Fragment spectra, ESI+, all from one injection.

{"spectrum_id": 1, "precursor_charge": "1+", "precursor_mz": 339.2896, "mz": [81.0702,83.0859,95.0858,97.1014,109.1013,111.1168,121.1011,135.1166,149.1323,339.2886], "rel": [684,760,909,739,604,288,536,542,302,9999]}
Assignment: Ion formula C21H39O3+; adduct and structure open. Class: Glycerolipids. Possibly formed in the source. Retention time: 9.4 min. Energy setting: 25.
Fragment ions: 81.0702 = C6H9+; 83.0859 = C6H11+; 95.0858 = C7H11+; 97.1014 = C7H13+; 109.1013 = C8H13+; 111.1168 = C8H15+; 121.1011 = C9H13+; 135.1166 = C10H15+; 149.1323 = C11H17+ (C10H22O3 lost); 339.2886 = precursor

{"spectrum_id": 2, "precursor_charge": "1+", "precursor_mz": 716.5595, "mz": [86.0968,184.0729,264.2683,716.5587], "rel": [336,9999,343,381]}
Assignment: ether phosphatidylcholine; PC O-32:2; C40H78NO7P; [M+H]+. Retention time: 9.4 min. Energy setting: 25.
Fragment ions: 184.0729 = C5H15NO4P+; 716.5587 = precursor

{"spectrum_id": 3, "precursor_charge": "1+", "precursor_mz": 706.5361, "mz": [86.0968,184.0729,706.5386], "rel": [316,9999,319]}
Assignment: [M+H]+ of PC 30:0, C38H76NO8P. Retention time: 9.3 min. Energy setting: 25.
Fragment ions: 184.0729 = C5H15NO4P+; 706.5386 = precursor

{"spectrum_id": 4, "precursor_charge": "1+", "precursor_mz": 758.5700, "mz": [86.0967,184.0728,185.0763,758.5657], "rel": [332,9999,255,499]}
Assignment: [M+H]+ of PC 34:2, C42H80NO8P. Retention time: 9.3 min. Energy setting: 25.
Fragment ions: 184.0728 = C5H15NO4P+; 758.5657 = precursor

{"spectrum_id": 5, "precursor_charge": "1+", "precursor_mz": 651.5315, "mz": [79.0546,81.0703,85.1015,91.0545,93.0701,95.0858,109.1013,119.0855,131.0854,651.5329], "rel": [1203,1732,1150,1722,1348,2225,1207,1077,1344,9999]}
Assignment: Likely formula C43H72O5 ([M+H-H2O]+, ion C43H71O4+). Class: Glycerolipids. Retention time: 9.4 min. Energy setting: 25.
Fragment ions: 79.0546 = C6H7+; 81.0703 = C6H9+; 85.1015 = C6H13+; 91.0545 = C7H7+; 93.0701 = C7H9+; 95.0858 = C7H11+; 109.1013 = C8H13+; 119.0855 = C9H11+; 131.0854 = C10H11+; 651.5329 = precursor

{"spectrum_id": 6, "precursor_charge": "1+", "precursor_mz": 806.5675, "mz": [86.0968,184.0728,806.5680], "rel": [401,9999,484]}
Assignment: [M+H]+ of PC 38:6, C46H80NO8P. Retention time: 9.3 min. Energy setting: 25.
Fragment ions: 86.0968 = C5H12N+; 184.0728 = C5H15NO4P+; 806.5680 = precursor

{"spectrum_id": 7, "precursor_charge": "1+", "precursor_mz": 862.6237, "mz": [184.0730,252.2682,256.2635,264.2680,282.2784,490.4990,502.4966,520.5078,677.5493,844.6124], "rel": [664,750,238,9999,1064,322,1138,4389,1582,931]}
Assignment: [M+H]+ of Hex2Cer 18:1;O2/16:0, C46H87NO13; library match, given at the level the spectrum supports. (dihexosylceramide). Retention time: 9.3 min. Energy setting: 25.
Fragment ions: 252.2682 = C17H34N+; 256.2635 = C16H34NO+; 264.2680 = C18H34N+; 282.2784 = C18H36NO+; 490.4990 = C33H64NO+; 520.5078 = C34H66NO2+

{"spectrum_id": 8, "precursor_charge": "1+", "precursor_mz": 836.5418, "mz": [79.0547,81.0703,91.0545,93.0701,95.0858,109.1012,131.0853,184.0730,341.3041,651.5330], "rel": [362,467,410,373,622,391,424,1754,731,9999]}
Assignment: [M+H]+ of PS 40:6, C46H78NO10P (rule-based lipid annotation). Retention time: 9.3 min. Energy setting: 25.
Fragment ions: 81.0703 = C6H9+; 91.0545 = C7H7+; 95.0858 = C7H11+; 131.0853 = C10H11+; 341.3041 = C21H41O3+

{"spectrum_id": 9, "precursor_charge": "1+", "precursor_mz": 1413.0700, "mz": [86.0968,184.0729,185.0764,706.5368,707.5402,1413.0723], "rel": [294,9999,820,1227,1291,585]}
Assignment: Unassigned. Retention time: 9.3 min. Energy setting: 25.

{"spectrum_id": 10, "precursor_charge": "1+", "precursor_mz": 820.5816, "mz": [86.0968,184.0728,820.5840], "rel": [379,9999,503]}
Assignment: Likely formula C47H82NO8P ([M+H]+, ion C47H83NO8P+). Class: Glycerophospholipids. Retention time: 9.3 min. Energy setting: 25.
Fragment ions: 184.0728 = C5H15NO4P+; 820.5840 = precursor

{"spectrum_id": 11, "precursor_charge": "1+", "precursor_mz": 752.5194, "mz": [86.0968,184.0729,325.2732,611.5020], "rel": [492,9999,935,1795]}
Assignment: Ion formula C42H75NO8P+; adduct and structure open. Class: Glycerophospholipids. Retention time: 9.3 min. Energy setting: 25.
Fragment ions: 86.0968 = C5H12N+; 184.0729 = C5H15NO4P+; 325.2732 = C20H37O3+

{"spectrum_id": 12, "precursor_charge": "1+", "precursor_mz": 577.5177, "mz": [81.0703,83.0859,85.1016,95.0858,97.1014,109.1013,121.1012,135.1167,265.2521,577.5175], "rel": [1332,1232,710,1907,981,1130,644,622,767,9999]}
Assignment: Ion formula C37H69O4+; adduct and structure open. Class: Glycerolipids. Retention time: 9.3 min. Energy setting: 25.
Fragment ions: 81.0703 = C6H9+; 83.0859 = C6H11+; 85.1016 = C6H13+; 95.0858 = C7H11+; 97.1014 = C7H13+; 109.1013 = C8H13+; 121.1012 = C9H13+; 135.1167 = C10H15+; 265.2521 = C18H33O+; 577.5175 = precursor

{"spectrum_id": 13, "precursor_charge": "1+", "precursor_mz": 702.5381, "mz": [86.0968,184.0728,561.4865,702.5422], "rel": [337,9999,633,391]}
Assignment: Ion formula probably C39H77NO7P+. Retention time: 9.4 min. Energy setting: 25.
Fragment ions: 184.0728 = C5H15NO4P+; 561.4865 = C36H65O4+ (C3H12NO3P lost); 702.5422 = precursor

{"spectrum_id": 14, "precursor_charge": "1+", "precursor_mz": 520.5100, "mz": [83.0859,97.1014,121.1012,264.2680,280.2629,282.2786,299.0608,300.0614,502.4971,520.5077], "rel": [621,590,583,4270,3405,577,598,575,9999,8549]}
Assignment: Likely formula C34H67NO3 ([M+H-H2O]+, ion C34H66NO2+). Class: Sphingolipids. Retention time: 9.4 min. Energy setting: 25.
Fragment ions: 83.0859 = C6H11+; 97.1014 = C7H13+; 121.1012 = C9H13+; 264.2680 = C18H34N+; 280.2629 = C18H34NO+; 282.2786 = C18H36NO+; 502.4971 = C34H64NO+ (H2O lost); 520.5077 = precursor

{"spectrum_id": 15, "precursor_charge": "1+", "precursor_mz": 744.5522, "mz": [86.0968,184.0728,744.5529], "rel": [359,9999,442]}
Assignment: Likely formula C41H78NO8P ([M+H]+, ion C41H79NO8P+). Class: Glycerophospholipids. Retention time: 9.3 min. Energy setting: 25.
Fragment ions: 184.0728 = C5H15NO4P+; 744.5529 = precursor

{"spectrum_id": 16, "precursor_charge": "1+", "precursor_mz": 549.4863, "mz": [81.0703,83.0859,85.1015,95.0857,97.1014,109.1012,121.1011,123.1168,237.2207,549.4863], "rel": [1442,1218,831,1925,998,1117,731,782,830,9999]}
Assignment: Ion formula C35H65O4+; adduct and structure open. Class: Glycerolipids. Retention time: 9.4 min. Energy setting: 25.
Fragment ions: 81.0703 = C6H9+; 83.0859 = C6H11+; 85.1015 = C6H13+; 95.0857 = C7H11+; 97.1014 = C7H13+; 109.1012 = C8H13+; 121.1011 = C9H13+; 123.1168 = C9H15+; 237.2207 = C16H29O+; 549.4863 = precursor

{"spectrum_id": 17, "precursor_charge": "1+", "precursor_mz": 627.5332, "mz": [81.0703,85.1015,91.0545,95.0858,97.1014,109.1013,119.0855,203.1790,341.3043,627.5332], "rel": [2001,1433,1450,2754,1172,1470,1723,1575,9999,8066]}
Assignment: Ion formula C41H71O4+; adduct and structure open. Class: Glycerolipids. Retention time: 9.3 min. Energy setting: 25.
Fragment ions: 81.0703 = C6H9+; 85.1015 = C6H13+; 91.0545 = C7H7+; 95.0858 = C7H11+; 97.1014 = C7H13+; 109.1013 = C8H13+; 119.0855 = C9H11+; 203.1790 = C15H23+; 341.3043 = C21H41O3+; 627.5332 = precursor

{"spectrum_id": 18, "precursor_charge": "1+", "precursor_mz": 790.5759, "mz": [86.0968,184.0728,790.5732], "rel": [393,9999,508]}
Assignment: [M+H]+ of PC O-38:7, C46H80NO7P. Retention time: 9.4 min. Energy setting: 25.
Fragment ions: 184.0728 = C5H15NO4P+; 790.5732 = precursor

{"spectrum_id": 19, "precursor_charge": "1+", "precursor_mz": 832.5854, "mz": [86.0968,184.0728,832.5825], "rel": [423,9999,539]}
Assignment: Likely formula C48H82NO8P ([M+H]+, ion C48H83NO8P+). Class: Glycerophospholipids. Retention time: 9.4 min. Energy setting: 25.
Fragment ions: 86.0968 = C5H12N+; 184.0728 = C5H15NO4P+; 832.5825 = precursor

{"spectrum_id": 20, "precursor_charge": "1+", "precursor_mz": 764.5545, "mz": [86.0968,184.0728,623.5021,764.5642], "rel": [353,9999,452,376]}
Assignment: Likely formula C44H78NO7P ([M+H]+, ion C44H79NO7P+). Class: Glycerophospholipids. Retention time: 9.3 min. Energy setting: 25.
Fragment ions: 184.0728 = C5H15NO4P+; 764.5642 = precursor

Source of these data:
Sample origin: Homo sapiens
MS platform: ABI Sciex 6600 TripleTOF
This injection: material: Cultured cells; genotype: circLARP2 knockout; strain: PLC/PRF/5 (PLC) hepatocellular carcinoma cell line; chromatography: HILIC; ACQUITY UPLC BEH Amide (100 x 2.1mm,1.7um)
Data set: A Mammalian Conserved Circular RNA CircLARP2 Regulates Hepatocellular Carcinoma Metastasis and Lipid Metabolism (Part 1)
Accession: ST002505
